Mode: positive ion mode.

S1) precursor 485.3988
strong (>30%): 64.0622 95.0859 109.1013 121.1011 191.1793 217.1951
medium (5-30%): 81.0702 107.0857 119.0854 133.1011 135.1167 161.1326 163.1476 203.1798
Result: 4,5,9,9,13,20,20-heptamethyl-24-oxahexacyclo[17.3.2.0<1,18>.0<4,17>.0<5,14>.0< 8,13>]tetracos-10-yl acetate, C32H52O3, [M+H]+, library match (level 2). SMILES CC(=O)OC1CCC2(C)C(CCC3(C)C2CCC2C4C5OCC4(CCC5(C)C)CCC23C)C1(C)C. Compound class: Lipids and lipid-like molecules > Prenol lipids. Observed at 8.0 min.
Peaks: 81.0702 = C6H9+; 95.0859 = C7H11+; 107.0857 = C8H11+; 109.1013 = C8H13+; 119.0854 = C9H11+; 161.1326 = C12H17+; 163.1476 = C12H19+; 191.1793 = C14H23+; 203.1798 = C15H23+; 217.1951 = C16H25+

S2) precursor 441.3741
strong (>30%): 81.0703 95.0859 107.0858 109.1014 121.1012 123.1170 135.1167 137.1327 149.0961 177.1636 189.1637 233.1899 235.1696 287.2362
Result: [M+H]+, C30H48O2, CC1CCC2(C)CCC3(C)C(=CC(=O)C4C5(C)CCC(O)C(C)(C)C5CCC43C)C2C1C, 11-oxo-alpha-amyrin [level 2]. (Lipids and lipid-like molecules / Prenol lipids). Observed at 8.3 min.
Peaks: 81.0703 = C6H9+; 95.0859 = C7H11+; 107.0858 = C8H11+; 109.1014 = C8H13+; 137.1327 = C10H17+; 149.0961 = C10H13O+; 177.1636 = C13H21+; 189.1637 = C14H21+; 233.1899 = C16H25O+; 235.1696 = C15H23O2+; 287.2362 = C20H31O+

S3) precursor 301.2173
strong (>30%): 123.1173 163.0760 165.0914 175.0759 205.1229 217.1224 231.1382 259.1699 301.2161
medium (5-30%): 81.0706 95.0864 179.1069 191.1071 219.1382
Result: Not annotated. Observed at 7.9 min.

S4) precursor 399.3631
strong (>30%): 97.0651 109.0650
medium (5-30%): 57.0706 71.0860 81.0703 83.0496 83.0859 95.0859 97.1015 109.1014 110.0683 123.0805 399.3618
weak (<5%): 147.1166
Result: Formula C28H46O, ion [M+H]+. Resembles Brassicasterol (CC(C)C(C)C=CC(C)C1CCC2C3CC=C4CC(O)CCC4(C)C3CCC12C) but not peak for peak; possibly an isomer. (Lipids and lipid-like molecules > Steroids and steroid derivatives). Observed at 9.6 min.
Peaks: 71.0860 = C5H11+; 81.0703 = C6H9+; 83.0496 = C5H7O+; 95.0859 = C7H11+; 97.0651 = C6H9O+; 97.1015 = C7H13+; 109.0650 = C7H9O+; 123.0805 = C8H11O+; 399.3618 = precursor

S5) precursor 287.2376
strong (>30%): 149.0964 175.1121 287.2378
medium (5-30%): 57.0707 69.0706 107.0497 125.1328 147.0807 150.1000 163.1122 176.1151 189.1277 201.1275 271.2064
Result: Tentative: 14-Isopropylpodocarpa-8,11,13-trien-13-ol (C20H30O, [M+H]+), c12c(ccc(O)c1C(C)C)C1(C)CCCC(C)(C)C1CC2, or a close isomer. Class: Lipids and lipid-like molecules / Prenol lipids. Observed at 7.5 min.
Peaks: 107.0497 = C7H7O+; 125.1328 = C9H17+; 147.0807 = C10H11O+; 149.0964 = C10H13O+; 163.1122 = C11H15O+; 175.1121 = C12H15O+; 189.1277 = C13H17O+ (C7H14 lost); 201.1275 = C14H17O+ (C6H14 lost); 287.2378 = precursor

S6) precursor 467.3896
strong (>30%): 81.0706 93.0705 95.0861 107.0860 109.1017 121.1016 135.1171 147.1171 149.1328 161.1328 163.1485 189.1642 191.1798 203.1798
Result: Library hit: 4,5,9,9,13,20,20-heptamethyl-24-oxahexacyclo[17.3.2.0<1,18>.0<4,17>.0<5,14>.0< 8,13>]tetracos-10-yl acetate; C32H52O3; [M+H-H2O]+; CC(=O)OC1CCC2(C)C(CCC3(C)C2CCC2C4C5OCC4(CCC5(C)C)CCC23C)C1(C)C. Compound class: Lipids and lipid-like molecules / Prenol lipids. Observed at 7.9 min.
Peaks: 81.0706 = C6H9+; 93.0705 = C7H9+; 95.0861 = C7H11+; 107.0860 = C8H11+; 109.1017 = C8H13+; 149.1328 = C11H17+; 161.1328 = C12H17+; 163.1485 = C12H19+; 189.1642 = C14H21+; 191.1798 = C14H23+; 203.1798 = C15H23+

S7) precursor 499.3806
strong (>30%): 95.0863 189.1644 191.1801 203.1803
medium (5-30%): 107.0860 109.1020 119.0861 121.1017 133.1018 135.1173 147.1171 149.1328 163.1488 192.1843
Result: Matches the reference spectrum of Ursolic acid 3-acetate. Formula C32H50O4, ion [M+H]+, structure CC(=O)OC1CCC2(C)C(CCC3(C)C2CC=C2C4C(C)C(C)CCC4(C(=O)O)CCC23C)C1(C)C. Ambiguous: Oleanolic acid 3-acetate (CC(=O)OC1CCC2(C)C(CCC3(C)C2CC=C2C4CC(C)(C)CCC4(C(=O)O)CCC23C)C1(C)C) fits too. (Lipids and lipid-like molecules / Prenol lipids). Observed at 7.7 min.
Peaks: 95.0863 = C7H11+; 107.0860 = C8H11+; 109.1020 = C8H13+; 119.0861 = C9H11+; 149.1328 = C11H17+; 163.1488 = C12H19+; 189.1644 = C14H21+; 191.1801 = C14H23+; 203.1803 = C15H23+

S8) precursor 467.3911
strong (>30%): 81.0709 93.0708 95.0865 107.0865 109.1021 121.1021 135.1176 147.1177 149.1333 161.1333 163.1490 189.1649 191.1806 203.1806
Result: Level 2: 4,5,9,9,13,20,20-heptamethyl-24-oxahexacyclo[17.3.2.0<1,18>.0<4,17>.0<5,14>.0< 8,13>]tetracos-10-yl acetate | C32H52O3 | [M+H-H2O]+ | CC(=O)OC1CCC2(C)C(CCC3(C)C2CCC2C4C5OCC4(CCC5(C)C)CCC23C)C1(C)C. Class: Lipids and lipid-like molecules / Prenol lipids. Observed at 7.9 min.
Peaks: 81.0709 = C6H9+; 93.0708 = C7H9+; 95.0865 = C7H11+; 107.0865 = C8H11+; 109.1021 = C8H13+; 149.1333 = C11H17+; 161.1333 = C12H17+; 163.1490 = C12H19+; 189.1649 = C14H21+; 191.1806 = C14H23+; 203.1806 = C15H23+

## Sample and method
Sample origin: Euphorbiaceae
Mass spectrometer: Q-Exactive Plus
Preparation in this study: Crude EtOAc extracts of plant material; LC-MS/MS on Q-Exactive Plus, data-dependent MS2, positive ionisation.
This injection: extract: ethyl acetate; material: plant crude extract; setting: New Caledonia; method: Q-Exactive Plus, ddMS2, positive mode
Data set: New Caledonian Euphorbiaceae part2
